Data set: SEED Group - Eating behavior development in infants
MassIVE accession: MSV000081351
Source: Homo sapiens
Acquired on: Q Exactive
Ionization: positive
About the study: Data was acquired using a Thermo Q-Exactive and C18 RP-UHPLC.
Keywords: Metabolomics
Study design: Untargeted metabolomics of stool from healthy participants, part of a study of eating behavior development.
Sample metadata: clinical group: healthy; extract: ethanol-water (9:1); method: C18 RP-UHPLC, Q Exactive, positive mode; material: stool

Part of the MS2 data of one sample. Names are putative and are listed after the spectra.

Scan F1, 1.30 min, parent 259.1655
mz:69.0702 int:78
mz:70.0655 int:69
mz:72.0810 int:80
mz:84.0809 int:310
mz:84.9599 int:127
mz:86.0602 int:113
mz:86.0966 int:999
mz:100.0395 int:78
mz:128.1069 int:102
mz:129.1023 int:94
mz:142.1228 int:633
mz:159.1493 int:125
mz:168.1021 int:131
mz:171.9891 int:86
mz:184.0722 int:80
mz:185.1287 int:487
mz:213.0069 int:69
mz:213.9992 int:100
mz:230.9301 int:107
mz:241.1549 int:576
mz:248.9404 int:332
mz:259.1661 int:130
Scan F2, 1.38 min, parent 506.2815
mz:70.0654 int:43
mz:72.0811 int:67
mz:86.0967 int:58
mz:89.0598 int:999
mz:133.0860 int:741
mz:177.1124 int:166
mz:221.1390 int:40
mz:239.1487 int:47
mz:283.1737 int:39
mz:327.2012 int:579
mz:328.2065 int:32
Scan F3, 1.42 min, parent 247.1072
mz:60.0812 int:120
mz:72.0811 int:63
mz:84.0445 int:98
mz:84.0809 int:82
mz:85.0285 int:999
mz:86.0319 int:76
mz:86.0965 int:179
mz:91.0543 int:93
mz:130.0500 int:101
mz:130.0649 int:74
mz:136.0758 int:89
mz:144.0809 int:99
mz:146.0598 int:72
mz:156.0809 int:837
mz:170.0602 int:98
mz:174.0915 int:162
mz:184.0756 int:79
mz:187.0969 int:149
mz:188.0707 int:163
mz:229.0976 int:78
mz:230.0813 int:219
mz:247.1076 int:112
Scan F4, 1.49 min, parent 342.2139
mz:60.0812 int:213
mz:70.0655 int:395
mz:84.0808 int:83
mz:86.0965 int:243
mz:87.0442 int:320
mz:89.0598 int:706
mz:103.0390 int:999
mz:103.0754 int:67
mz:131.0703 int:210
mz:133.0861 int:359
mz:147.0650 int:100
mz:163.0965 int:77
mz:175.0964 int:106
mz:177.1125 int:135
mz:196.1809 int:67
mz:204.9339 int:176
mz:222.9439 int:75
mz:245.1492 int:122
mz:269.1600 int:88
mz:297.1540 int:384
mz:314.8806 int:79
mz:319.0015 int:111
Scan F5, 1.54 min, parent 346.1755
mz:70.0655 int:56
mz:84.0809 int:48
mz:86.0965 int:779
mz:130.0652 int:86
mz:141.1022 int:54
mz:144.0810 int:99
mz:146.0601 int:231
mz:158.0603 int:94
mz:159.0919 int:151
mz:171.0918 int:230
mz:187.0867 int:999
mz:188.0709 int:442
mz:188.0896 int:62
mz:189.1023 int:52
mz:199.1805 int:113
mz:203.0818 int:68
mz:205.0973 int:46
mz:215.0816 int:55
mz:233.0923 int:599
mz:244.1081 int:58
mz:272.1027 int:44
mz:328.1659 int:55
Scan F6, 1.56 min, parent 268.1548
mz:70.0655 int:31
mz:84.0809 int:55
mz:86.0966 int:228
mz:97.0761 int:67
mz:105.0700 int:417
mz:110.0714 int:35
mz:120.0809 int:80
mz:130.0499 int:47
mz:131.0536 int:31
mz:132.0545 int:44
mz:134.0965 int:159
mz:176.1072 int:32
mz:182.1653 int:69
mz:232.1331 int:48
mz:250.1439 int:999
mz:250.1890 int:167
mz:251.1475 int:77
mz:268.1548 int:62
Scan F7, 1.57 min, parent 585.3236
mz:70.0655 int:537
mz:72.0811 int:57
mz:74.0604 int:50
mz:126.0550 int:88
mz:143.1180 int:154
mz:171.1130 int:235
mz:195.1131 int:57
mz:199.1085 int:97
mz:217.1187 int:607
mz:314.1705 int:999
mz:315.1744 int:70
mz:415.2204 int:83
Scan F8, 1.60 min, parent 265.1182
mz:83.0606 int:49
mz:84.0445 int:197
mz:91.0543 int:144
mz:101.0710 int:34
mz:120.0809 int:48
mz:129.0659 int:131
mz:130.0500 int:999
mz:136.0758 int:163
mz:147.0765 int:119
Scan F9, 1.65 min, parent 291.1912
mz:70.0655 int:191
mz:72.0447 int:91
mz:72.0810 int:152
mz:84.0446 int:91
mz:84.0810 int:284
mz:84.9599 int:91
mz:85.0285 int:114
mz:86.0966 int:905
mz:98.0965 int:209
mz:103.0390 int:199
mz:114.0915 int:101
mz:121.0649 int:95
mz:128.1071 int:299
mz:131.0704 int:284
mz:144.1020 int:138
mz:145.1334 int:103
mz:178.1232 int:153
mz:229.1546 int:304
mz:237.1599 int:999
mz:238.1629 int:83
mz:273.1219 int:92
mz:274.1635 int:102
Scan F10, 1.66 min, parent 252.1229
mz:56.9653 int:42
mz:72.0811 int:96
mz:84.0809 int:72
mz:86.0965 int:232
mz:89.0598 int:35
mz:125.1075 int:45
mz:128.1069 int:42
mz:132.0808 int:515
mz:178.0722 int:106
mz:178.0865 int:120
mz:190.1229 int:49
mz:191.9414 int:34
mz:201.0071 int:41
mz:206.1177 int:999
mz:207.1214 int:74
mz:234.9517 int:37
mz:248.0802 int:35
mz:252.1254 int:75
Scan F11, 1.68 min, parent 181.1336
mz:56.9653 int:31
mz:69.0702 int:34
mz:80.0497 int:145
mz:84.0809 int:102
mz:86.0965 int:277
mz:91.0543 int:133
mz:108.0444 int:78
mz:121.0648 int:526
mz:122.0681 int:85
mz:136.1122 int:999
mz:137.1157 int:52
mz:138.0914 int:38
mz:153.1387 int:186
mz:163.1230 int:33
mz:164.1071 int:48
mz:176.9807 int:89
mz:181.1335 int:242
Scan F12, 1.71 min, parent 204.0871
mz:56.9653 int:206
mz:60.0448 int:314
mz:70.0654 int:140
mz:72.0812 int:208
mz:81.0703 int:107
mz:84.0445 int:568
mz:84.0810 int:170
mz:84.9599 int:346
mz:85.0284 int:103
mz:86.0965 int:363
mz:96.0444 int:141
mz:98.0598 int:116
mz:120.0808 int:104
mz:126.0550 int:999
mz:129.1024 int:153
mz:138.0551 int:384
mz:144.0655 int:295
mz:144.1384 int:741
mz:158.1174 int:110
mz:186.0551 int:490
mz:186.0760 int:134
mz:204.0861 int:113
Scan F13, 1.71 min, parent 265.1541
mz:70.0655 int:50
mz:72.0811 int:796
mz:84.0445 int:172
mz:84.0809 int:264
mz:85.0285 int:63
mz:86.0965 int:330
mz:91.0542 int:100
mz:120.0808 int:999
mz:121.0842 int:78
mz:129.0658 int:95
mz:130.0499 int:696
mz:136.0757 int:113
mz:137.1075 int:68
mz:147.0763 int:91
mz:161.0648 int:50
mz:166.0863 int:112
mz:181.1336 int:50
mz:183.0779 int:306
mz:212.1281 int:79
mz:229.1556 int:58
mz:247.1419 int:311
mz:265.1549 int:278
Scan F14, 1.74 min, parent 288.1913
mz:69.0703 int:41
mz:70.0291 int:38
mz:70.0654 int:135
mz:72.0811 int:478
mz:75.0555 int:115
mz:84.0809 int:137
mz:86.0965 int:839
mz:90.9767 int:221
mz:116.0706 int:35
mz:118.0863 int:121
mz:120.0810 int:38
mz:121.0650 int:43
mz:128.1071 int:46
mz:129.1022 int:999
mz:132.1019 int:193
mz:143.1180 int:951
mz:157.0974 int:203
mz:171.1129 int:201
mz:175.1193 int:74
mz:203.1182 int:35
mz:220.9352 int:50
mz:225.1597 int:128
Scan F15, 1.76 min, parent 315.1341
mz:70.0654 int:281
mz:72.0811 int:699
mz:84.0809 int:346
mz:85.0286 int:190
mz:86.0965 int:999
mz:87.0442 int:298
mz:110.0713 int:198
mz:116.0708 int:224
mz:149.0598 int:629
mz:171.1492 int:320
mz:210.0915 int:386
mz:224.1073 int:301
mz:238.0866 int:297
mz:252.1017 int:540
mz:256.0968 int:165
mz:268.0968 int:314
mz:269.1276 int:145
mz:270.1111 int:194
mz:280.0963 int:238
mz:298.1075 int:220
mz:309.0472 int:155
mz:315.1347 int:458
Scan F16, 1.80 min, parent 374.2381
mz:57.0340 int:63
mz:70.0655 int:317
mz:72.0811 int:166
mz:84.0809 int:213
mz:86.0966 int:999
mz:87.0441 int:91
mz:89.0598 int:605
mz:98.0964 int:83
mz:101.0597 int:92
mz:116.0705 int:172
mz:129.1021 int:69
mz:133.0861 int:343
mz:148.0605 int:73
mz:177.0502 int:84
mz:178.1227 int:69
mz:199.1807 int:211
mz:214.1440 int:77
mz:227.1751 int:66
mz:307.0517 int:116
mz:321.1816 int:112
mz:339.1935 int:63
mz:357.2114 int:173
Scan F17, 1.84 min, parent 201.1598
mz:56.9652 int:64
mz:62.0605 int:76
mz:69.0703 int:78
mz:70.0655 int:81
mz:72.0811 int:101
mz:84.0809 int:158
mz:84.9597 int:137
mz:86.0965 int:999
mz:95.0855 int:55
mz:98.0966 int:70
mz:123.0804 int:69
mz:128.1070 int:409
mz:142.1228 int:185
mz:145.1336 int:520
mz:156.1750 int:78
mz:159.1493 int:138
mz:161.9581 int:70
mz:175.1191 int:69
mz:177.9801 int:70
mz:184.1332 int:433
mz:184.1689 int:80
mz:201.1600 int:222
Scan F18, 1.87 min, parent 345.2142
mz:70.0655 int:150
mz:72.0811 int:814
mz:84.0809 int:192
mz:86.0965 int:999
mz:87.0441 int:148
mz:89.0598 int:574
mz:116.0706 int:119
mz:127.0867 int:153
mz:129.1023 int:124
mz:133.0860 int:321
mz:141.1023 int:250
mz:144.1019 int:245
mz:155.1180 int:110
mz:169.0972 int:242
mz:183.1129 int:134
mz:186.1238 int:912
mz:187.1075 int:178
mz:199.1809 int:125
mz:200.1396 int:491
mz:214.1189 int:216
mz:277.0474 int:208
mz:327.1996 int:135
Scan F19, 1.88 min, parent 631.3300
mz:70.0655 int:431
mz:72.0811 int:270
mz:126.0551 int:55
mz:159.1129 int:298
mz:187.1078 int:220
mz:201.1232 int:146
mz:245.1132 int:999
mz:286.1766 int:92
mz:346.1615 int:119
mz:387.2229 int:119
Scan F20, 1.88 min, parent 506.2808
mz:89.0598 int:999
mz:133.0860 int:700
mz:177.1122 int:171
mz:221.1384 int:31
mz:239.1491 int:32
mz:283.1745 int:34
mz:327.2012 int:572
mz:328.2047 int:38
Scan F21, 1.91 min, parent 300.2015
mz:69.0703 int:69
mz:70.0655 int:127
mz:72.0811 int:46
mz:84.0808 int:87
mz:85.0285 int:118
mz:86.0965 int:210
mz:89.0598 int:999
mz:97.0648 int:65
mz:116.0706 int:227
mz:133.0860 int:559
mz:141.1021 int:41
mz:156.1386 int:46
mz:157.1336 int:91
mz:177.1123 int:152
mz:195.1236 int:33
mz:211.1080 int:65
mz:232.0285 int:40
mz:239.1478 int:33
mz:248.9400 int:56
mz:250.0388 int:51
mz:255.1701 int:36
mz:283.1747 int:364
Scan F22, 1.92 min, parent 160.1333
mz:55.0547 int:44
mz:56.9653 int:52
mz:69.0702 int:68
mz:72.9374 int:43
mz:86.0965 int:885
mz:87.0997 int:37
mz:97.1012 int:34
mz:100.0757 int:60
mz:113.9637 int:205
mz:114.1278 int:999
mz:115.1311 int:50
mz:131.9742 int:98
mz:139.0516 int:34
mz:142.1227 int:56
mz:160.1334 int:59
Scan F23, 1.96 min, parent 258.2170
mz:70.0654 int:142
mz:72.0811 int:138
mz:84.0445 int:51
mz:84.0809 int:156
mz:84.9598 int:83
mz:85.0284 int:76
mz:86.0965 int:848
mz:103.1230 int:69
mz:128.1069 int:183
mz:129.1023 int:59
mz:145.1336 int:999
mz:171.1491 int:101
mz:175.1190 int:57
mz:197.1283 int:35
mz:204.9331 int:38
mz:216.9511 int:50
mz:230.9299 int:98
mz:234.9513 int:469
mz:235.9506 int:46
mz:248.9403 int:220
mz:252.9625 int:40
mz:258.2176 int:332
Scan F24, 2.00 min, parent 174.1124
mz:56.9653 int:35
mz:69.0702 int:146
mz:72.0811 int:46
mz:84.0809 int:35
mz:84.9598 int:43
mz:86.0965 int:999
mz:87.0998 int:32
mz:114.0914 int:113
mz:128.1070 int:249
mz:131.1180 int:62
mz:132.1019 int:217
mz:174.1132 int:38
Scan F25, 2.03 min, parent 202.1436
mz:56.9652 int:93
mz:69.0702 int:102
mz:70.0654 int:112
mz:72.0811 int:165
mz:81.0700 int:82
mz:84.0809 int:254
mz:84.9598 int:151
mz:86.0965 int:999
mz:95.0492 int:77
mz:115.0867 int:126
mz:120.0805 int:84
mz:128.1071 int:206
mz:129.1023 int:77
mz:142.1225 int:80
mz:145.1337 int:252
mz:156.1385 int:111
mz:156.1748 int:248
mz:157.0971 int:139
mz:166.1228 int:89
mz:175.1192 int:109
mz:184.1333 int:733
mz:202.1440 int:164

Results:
F1 (259.1655): Ion C12H23N2O4+, likely [M+H]+ of C12H22N2O4; structure open. Likely class: Carboxylic acids and derivatives.
Assigned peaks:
69.0702: C5H9+ (loss of C7H14N2O4)
70.0655: C4H8N+ (loss of C8H15NO4)
72.0810: C4H10N+ (loss of C8H13NO4)
84.0809: C5H10N+ (loss of C7H13NO4)
86.0602: C4H8NO+ (loss of C8H15NO3)
86.0966: C5H12N+ (loss of C7H11NO4)
100.0395: C4H6NO2+ (loss of C8H17NO2)
128.1069: C7H14NO+ (loss of C5H9NO3)
129.1023: C6H13N2O+ (loss of C6H10O3)
142.1228: C8H16NO+ (loss of C4H7NO3)
159.1493: C8H19N2O+ (loss of C4H4O3)
168.1021: C9H14NO2+ (loss of C3H9NO2)
185.1287: C9H17N2O2+ (loss of C3H6O2)
241.1549: C12H21N2O3+ (loss of H2O)
259.1661: C12H23N2O4+ precursor
Candidates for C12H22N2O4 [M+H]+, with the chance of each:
CCC(=O)NCCCCCNC(=O)CCC(=O)O (in silico) (19%)
other (81%)
F2 (506.2815): Ion C20H44NO13+, likely [M+NH4]+ of C20H40O13; structure open.
Assigned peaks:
89.0598: C4H9O2+
177.1124: C8H17O4+
239.1487: C10H23O6+
327.2012: C14H31O8+ (loss of C6H13NO5)
Candidates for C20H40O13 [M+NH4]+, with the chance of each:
OCCOCCOCCOCCOCCOCCOCCOC1OC(CO)C(O)C(O)C1O (in silico) (20%)
other (80%)
F3 (247.1072): Ion C13H15N2O3+, likely [M+H]+ of C13H14N2O3; structure open.
Assigned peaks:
60.0812: C3H10N+ (loss of C10H5NO3)
72.0811: C4H10N+ (loss of C9H5NO3)
84.0445: C4H6NO+ (loss of C9H9NO2)
84.0809: C5H10N+ (loss of C8H5NO3)
85.0285: C4H5O2+ (loss of C9H10N2O)
91.0543: C7H7+ (loss of C6H8N2O3)
130.0500: C5H8NO3+ (loss of C8H7N)
130.0649: C9H8N+ (loss of C4H7NO3)
136.0758: C8H10NO+ (loss of C5H5NO2)
144.0809: C10H10N+ (loss of C3H5NO3)
146.0598: C9H8NO+ (loss of C4H7NO2)
156.0809: C11H10N+ (loss of C2H5NO3)
170.0602: C11H8NO+ (loss of C2H7NO2)
174.0915: C11H12NO+ (loss of C2H3NO2)
184.0756: C12H10NO+ (loss of CH5NO2)
188.0707: C11H10NO2+ (loss of C2H5NO)
229.0976: C13H13N2O2+ (loss of H2O)
230.0813: C13H12NO3+ (loss of NH3)
247.1076: C13H15N2O3+ precursor
Candidates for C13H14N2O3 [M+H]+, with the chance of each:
O=C(O)C1Cc2c([nH]c3ccccc23)C(CO)N1 (20%)
other (80%)
F4 (342.2139): Composition C14H32NO8+; not identified further.
Assigned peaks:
87.0442: C4H7O2+
89.0598: C4H9O2+
103.0390: C4H7O3+
103.0754: C5H11O2+
131.0703: C6H11O3+
147.0650: C6H11O4+ (loss of C8H21NO4)
163.0965: C7H15O4+ (loss of C7H17NO4)
175.0964: C8H15O4+ (loss of C6H17NO4)
177.1125: C8H17O4+ (loss of C6H15NO4)
269.1600: C11H25O7+ (loss of C3H7NO)
297.1540: C12H25O8+ (loss of C2H7N)
F5 (346.1755): Ion C18H24N3O4+, likely [M+H]+ of C18H23N3O4; structure open.
Assigned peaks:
70.0655: C4H8N+
84.0809: C5H10N+
86.0965: C5H12N+
130.0652: C9H8N+
141.1022: C7H13N2O+
144.0810: C10H10N+
146.0601: C9H8NO+
158.0603: C10H8NO+ (loss of C8H16N2O3)
159.0919: C10H11N2+ (loss of C8H13NO4)
171.0918: C11H11N2+ (loss of C7H13NO4)
187.0867: C11H11N2O+ (loss of C7H13NO3)
188.0709: C11H10NO2+ (loss of C7H14N2O2)
189.1023: C11H13N2O+ (loss of C7H11NO3)
203.0818: C11H11N2O2+ (loss of C7H13NO2)
205.0973: C11H13N2O2+ (loss of C7H11NO2)
215.0816: C12H11N2O2+ (loss of C6H13NO2)
233.0923: C12H13N2O3+ (loss of C6H11NO)
244.1081: C13H14N3O2+ (loss of C5H10O2)
272.1027: C14H14N3O3+ (loss of C4H10O)
328.1659: C18H22N3O3+ (loss of H2O)
F6 (268.1548): Ion C14H22NO4+, likely [M+H]+ of C14H21NO4; structure open.
Assigned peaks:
84.0809: C5H10N+ (loss of C9H12O4)
86.0966: C5H12N+ (loss of C9H10O4)
105.0700: C8H9+ (loss of C6H13NO4)
120.0809: C8H10N+ (loss of C6H12O4)
130.0499: C5H8NO3+ (loss of C9H14O)
134.0965: C9H12N+ (loss of C5H10O4)
232.1331: C14H18NO2+ (loss of 2 H2O)
250.1439: C14H20NO3+ (loss of H2O)
268.1548: C14H22NO4+ precursor
Candidates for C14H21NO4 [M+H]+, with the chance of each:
CC1OC(O)C(NCCc2ccccc2)C(O)C1O (in silico) (11%)
2-methyl-6-(2-phenylethylamino)oxane-3,4,5-triol, CC1OC(NCCc2ccccc2)C(O)C(O)C1O (5%)
other (84%)
F7 (585.3236): Ion C26H45N6O9+, likely [M+H]+ of C26H44N6O9; structure open. Likely class: Polypeptides.
Assigned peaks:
70.0655: C4H8N+
72.0811: C4H10N+
74.0604: C3H8NO+
126.0550: C6H8NO2+
143.1180: C7H15N2O+
171.1130: C8H15N2O2+
195.1131: C10H15N2O2+
199.1085: C9H15N2O3+
314.1705: C14H24N3O5+
F8 (265.1182): Phenylacetylglutamine, C13H16N2O4, [M+H]+, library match (level 2). SMILES NC(=O)CCC(NC(=O)Cc1ccccc1)C(=O)O Stereochemistry is not determined. Belongs to Carboxylic acids and derivatives.
Assigned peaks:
83.0606: C4H7N2+ (loss of C9H10O4)
84.0445: C4H6NO+ (loss of C9H11NO3)
91.0543: C7H7+ benzyl/tropylium
101.0710: C4H9N2O+ (loss of C9H8O3)
129.0659: C5H9N2O2+ (loss of C8H8O2)
130.0500: C5H8NO3+ (loss of C8H9NO)
136.0758: C8H10NO+ (loss of C5H7NO3)
147.0765: C5H11N2O3+ (loss of C8H6O)
F9 (291.1912): Ion C13H27N2O5+, likely [M+H]+ of C13H26N2O5; structure open.
Assigned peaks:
70.0655: C4H8N+
72.0447: C3H6NO+
72.0810: C4H10N+
84.0446: C4H6NO+
84.0810: C5H10N+
85.0285: C4H5O2+
86.0966: C5H12N+
98.0965: C6H12N+ (loss of C7H15NO5)
103.0390: C4H7O3+ (loss of C9H20N2O2)
114.0915: C6H12NO+ (loss of C7H15NO4)
121.0649: C8H9O+ (loss of C5H18N2O4)
128.1071: C7H14NO+ (loss of C6H13NO4)
131.0704: C6H11O3+ (loss of C7H16N2O2)
144.1020: C7H14NO2+ (loss of C6H13NO3)
145.1334: C7H17N2O+ (loss of C6H10O4)
178.1232: C11H16NO+ (loss of C2H11NO4)
229.1546: C11H21N2O3+ (loss of C2H6O2)
237.1599: C13H21N2O2+ (loss of 3 H2O)
Candidates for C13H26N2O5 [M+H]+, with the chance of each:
CC(=O)NCCCCCN1CC(O)C(O)C(O)C1CO (in silico) (19%)
other (81%)
F10 (252.1229): Ion C13H18NO4+, likely [M+H]+ of C13H17NO4; structure open. Likely class: Carboxylic acids and derivatives.
Assigned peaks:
72.0811: C4H10N+ (loss of C9H8O4)
84.0809: C5H10N+ (loss of C8H8O4)
86.0965: C5H12N+ (loss of C8H6O4)
128.1069: C7H14NO+ (loss of C6H4O3)
132.0808: C9H10N+ (loss of C4H8O4)
178.0865: C10H12NO2+ (loss of C3H6O2)
190.1229: C12H16NO+ (loss of CH2O3)
206.1177: C12H16NO2+ (loss of CH2O2)
252.1254: C13H18NO4+ precursor
F11 (181.1336): Composition C10H17N2O+; not identified further.
Assigned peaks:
80.0497: C5H6N+ (loss of C5H11NO)
84.0809: C5H10N+ (loss of C5H7NO)
86.0965: C5H12N+ (loss of C5H5NO)
91.0543: C7H7+ (loss of C3H10N2O)
108.0444: C6H6NO+ (loss of C4H11N)
121.0648: C8H9O+ (loss of C2H8N2)
136.1122: C9H14N+ (loss of CH3NO)
153.1387: C9H17N2+ (loss of CO)
164.1071: C10H14NO+ (loss of NH3)
181.1335: C10H17N2O+ precursor
Candidates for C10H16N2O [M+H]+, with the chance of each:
NCCCCCn1cccc1C=O (in silico) (14%)
other (86%)
F12 (204.0871): Composition C8H14NO5+; not identified further.
Assigned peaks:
60.0448: C2H6NO+ (loss of C6H8O4)
70.0654: C4H8N+ (loss of C4H6O5)
72.0812: C4H10N+ (loss of C4H4O5)
81.0703: C6H9+ (loss of C2H5NO5)
84.0445: C4H6NO+ (loss of C4H8O4)
84.0810: C5H10N+ (loss of C3H4O5)
85.0284: C4H5O2+ (loss of C4H9NO3)
86.0965: C5H12N+ (loss of C3H2O5)
96.0444: C5H6NO+ (loss of C3H8O4)
98.0598: C5H8NO+ (loss of C3H6O4)
126.0550: C6H8NO2+ (loss of C2H6O3)
138.0551: C7H8NO2+ (loss of CH6O3)
144.0655: C6H10NO3+ (loss of C2H4O2)
186.0760: C8H12NO4+ (loss of H2O)
204.0861: C8H14NO5+ precursor
Candidates, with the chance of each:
N-acetylglucosamine, CC(=O)NC1C(O)OC(CO)C(O)C1O as [M+H-H2O]+ (7%)
N-Acetyl-D-Mannosamine, CC(=O)NC(C=O)C(O)C(O)C(O)CO as [M+H-H2O]+ (7%)
CC1=NC2C(O1)OC(CO)C(O)C2O as [M+H]+ (5%)
other (81%)
F13 (265.1541): Composition C14H21N2O3+; not identified further. Likely class: Carboxylic acids and derivatives.
Assigned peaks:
70.0655: C4H8N+ (loss of C10H13NO3)
72.0811: C4H10N+ (loss of C10H11NO3)
84.0445: C4H6NO+ (loss of C10H15NO2)
84.0809: C5H10N+ (loss of C9H11NO3)
85.0285: C4H5O2+ (loss of C10H16N2O)
86.0965: C5H12N+ (loss of C9H9NO3)
91.0542: C7H7+ (loss of C7H14N2O3)
120.0808: C8H10N+ (loss of C6H11NO3)
129.0658: C5H9N2O2+ (loss of C9H12O)
130.0499: C5H8NO3+ (loss of C9H13N)
136.0757: C8H10NO+ (loss of C6H11NO2)
137.1075: C8H13N2+ (loss of C6H8O3)
147.0763: C5H11N2O3+ (loss of C9H10)
166.0863: C9H12NO2+ (loss of C5H9NO)
181.1336: C10H17N2O+ (loss of C4H4O2)
212.1281: C11H18NO3+ (loss of C3H3N)
265.1549: C14H21N2O3+ precursor
F14 (288.1913): Ion C13H26N3O4+, likely [M+H]+ of C13H25N3O4; structure open.
Assigned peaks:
69.0703: C5H9+
70.0654: C4H8N+
72.0811: C4H10N+
75.0555: C2H7N2O+
84.0809: C5H10N+
86.0965: C5H12N+
118.0863: C5H12NO2+ (loss of C8H14N2O2)
121.0650: C8H9O+ (loss of C5H17N3O3)
128.1071: C7H14NO+ (loss of C6H12N2O3)
129.1022: C6H13N2O+ (loss of C7H13NO3)
132.1019: C6H14NO2+ (loss of C7H12N2O2)
143.1180: C7H15N2O+ (loss of C6H11NO3)
157.0974: C7H13N2O2+ (loss of C6H13NO2)
171.1129: C8H15N2O2+ (loss of C5H11NO2)
225.1597: C12H21N2O2+ (loss of CH5NO2)
Candidates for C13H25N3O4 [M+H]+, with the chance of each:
Gly-Ile-Val, CCC(C)C(NC(=O)CN)C(=O)NC(C(=O)O)C(C)C (7%)
Gly-Val-Ile, CCC(C)C(NC(=O)C(NC(=O)CN)C(C)C)C(=O)O (6%)
other (87%)
F15 (315.1341): Composition C17H19N2O4+; not identified further.
Assigned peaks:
70.0654: C4H8N+
72.0811: C4H10N+
84.0809: C5H10N+
85.0286: C4H5O2+
86.0965: C5H12N+
87.0442: C4H7O2+
116.0708: C5H10NO2+ (loss of C12H9NO2)
149.0598: C9H9O2+ (loss of C8H10N2O2)
210.0915: C14H12NO+ (loss of C3H7NO3)
224.1073: C15H14NO+ (loss of C2H5NO3)
238.0866: C15H12NO2+ (loss of C2H7NO2)
252.1017: C16H14NO2+ (loss of CH5NO2)
256.0968: C15H14NO3+ (loss of C2H5NO)
268.0968: C16H14NO3+ (loss of CH5NO)
269.1276: C16H17N2O2+ (loss of CH2O2)
280.0963: C17H14NO3+ (loss of H2O + NH3)
298.1075: C17H16NO4+ (loss of NH3)
315.1347: C17H19N2O4+ precursor
F16 (374.2381): Composition C15H36NO9+; not identified further.
Assigned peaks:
57.0340: C3H5O+
87.0441: C4H7O2+
89.0598: C4H9O2+
101.0597: C5H9O2+
178.1227: C11H16NO+ (loss of C4H20O8)
357.2114: C15H33O9+ (loss of NH3)
F17 (201.1598): Composition C10H21N2O2+; not identified further.
Assigned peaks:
62.0605: C2H8NO+ (loss of C8H13NO)
69.0703: C5H9+ (loss of C5H12N2O2)
70.0655: C4H8N+ (loss of C6H13NO2)
72.0811: C4H10N+ (loss of C6H11NO2)
84.0809: C5H10N+ (loss of C5H11NO2)
86.0965: C5H12N+ (loss of C5H9NO2)
95.0855: C7H11+ (loss of C3H10N2O2)
98.0966: C6H12N+ (loss of C4H9NO2)
123.0804: C8H11O+ (loss of C2H10N2O)
128.1070: C7H14NO+ (loss of C3H7NO)
142.1228: C8H16NO+ (loss of C2H5NO)
145.1336: C7H17N2O+ (loss of C3H4O)
159.1493: C8H19N2O+ (loss of C2H2O)
184.1332: C10H18NO2+ (loss of NH3)
201.1600: C10H21N2O2+ precursor
F18 (345.2142): Ion C15H29N4O5+, likely [M+H]+ of C15H28N4O5; structure open.
Assigned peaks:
70.0655: C4H8N+
72.0811: C4H10N+
84.0809: C5H10N+
86.0965: C5H12N+
87.0441: C4H7O2+
89.0598: C4H9O2+
116.0706: C5H10NO2+
127.0867: C6H11N2O+
129.1023: C6H13N2O+
141.1023: C7H13N2O+
144.1019: C7H14NO2+
155.1180: C8H15N2O+ (loss of C7H14N2O4)
169.0972: C8H13N2O2+ (loss of C7H16N2O3)
183.1129: C9H15N2O2+ (loss of C6H14N2O3)
186.1238: C8H16N3O2+ (loss of C7H13NO3)
187.1075: C8H15N2O3+ (loss of C7H14N2O2)
199.1809: C11H23N2O+ (loss of C4H6N2O4)
200.1396: C9H18N3O2+ (loss of C6H11NO3)
214.1189: C9H16N3O3+ (loss of C6H13NO2)
F19 (631.3300): Ion C27H47N6O11+, likely [M+H]+ of C27H46N6O11; structure open.
Assigned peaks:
70.0655: C4H8N+
72.0811: C4H10N+
126.0551: C6H8NO2+
159.1129: C7H15N2O2+
187.1078: C8H15N2O3+
201.1232: C9H17N2O3+
245.1132: C10H17N2O5+
286.1766: C13H24N3O4+
346.1615: C14H24N3O7+
F20 (506.2808): Ion C20H44NO13+, likely [M+NH4]+ of C20H40O13; structure open. Likely class: Organooxygen compounds.
Assigned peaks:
89.0598: C4H9O2+
177.1122: C8H17O4+
327.2012: C14H31O8+ (loss of C6H13NO5)
Candidates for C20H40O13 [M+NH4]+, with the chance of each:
OCCOCCOCCOCCOCCOCCOCCOC1OC(CO)C(O)C(O)C1O (in silico) (20%)
other (80%)
F21 (300.2015): Composition C12H30NO7+; not identified further. Likely class: Organooxygen compounds.
Assigned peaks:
69.0703: C5H9+
85.0285: C4H5O2+
89.0598: C4H9O2+
97.0648: C6H9O+
156.1386: C9H18NO+ (loss of C3H12O6)
283.1747: C12H27O7+ (loss of NH3)
F22 (160.1333): Composition C8H18NO2+; not identified further. Likely class: Carboxylic acids and derivatives.
Assigned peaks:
55.0547: C4H7+ (loss of C4H11NO2)
69.0702: C5H9+ (loss of C3H9NO2)
86.0965: C5H12N+ (loss of C3H6O2)
100.0757: C5H10NO+ (loss of C3H8O)
114.1278: C7H16N+ (loss of CH2O2)
142.1227: C8H16NO+ (loss of H2O)
160.1334: C8H18NO2+ precursor
F23 (258.2170): Ion C13H28N3O2+, likely [M+H]+ of C13H27N3O2; structure open. Likely class: Carboxylic acids and derivatives.
Assigned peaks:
70.0654: C4H8N+ (loss of C9H20N2O2)
72.0811: C4H10N+ (loss of C9H18N2O2)
84.0445: C4H6NO+ (loss of C9H22N2O)
84.0809: C5H10N+ (loss of C8H18N2O2)
85.0284: C4H5O2+ (loss of C9H23N3)
86.0965: C5H12N+ (loss of C8H16N2O2)
103.1230: C5H15N2+ (loss of C8H13NO2)
128.1069: C7H14NO+ (loss of C6H14N2O)
129.1023: C6H13N2O+ (loss of C7H15NO)
145.1336: C7H17N2O+ (loss of C6H11NO)
171.1491: C9H19N2O+ (loss of C4H9NO)
258.2176: C13H28N3O2+ precursor
Candidates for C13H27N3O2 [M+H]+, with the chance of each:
CCC(C)C(N)C(=O)NCCCCCNC(C)=O (in silico) (19%)
CC(=O)NCCCCCNC(=O)C(N)CC(C)C (in silico) (3%)
other (78%)
F24 (174.1124): Ion C8H16NO3+, likely [M+H]+ of C8H15NO3; structure open. Likely class: Carboxylic acids and derivatives.
Assigned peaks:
69.0702: C5H9+ (loss of C3H7NO3)
72.0811: C4H10N+ (loss of C4H6O3)
86.0965: C5H12N+ (loss of C3H4O3)
114.0914: C6H12NO+ (loss of C2H4O2)
128.1070: C7H14NO+ (loss of CH2O2)
132.1019: C6H14NO2+ (loss of C2H2O)
174.1132: C8H16NO3+ precursor
Candidates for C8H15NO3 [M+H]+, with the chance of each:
N-acetyl-l-leucine, CC(=O)NC(CC(C)C)C(=O)O (18%)
N-Acetyl-allo-isoleucine, CCC(C)C(NC(C)=O)C(=O)O (12%)
N-acetyl-d-norleucine, CCCCC(NC(C)=O)C(=O)O (10%)
other (60%)
F25 (202.1436): Ion C10H20NO3+, likely [M+H]+ of C10H19NO3; structure open. Likely class: Carboxylic acids and derivatives.
Assigned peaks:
69.0702: C5H9+ (loss of C5H11NO3)
70.0654: C4H8N+ (loss of C6H12O3)
72.0811: C4H10N+ (loss of C6H10O3)
81.0700: C6H9+ (loss of C4H11NO3)
84.0809: C5H10N+ (loss of C5H10O3)
86.0965: C5H12N+ (loss of C5H8O3)
95.0492: C6H7O+ (loss of C4H13NO2)
120.0805: C8H10N+ (loss of C2H10O3)
128.1071: C7H14NO+ (loss of C3H6O2)
142.1225: C8H16NO+ (loss of C2H4O2)
156.1385: C9H18NO+ (loss of CH2O2)
166.1228: C10H16NO+ (loss of 2 H2O)
184.1333: C10H18NO2+ (loss of H2O)
202.1440: C10H20NO3+ precursor
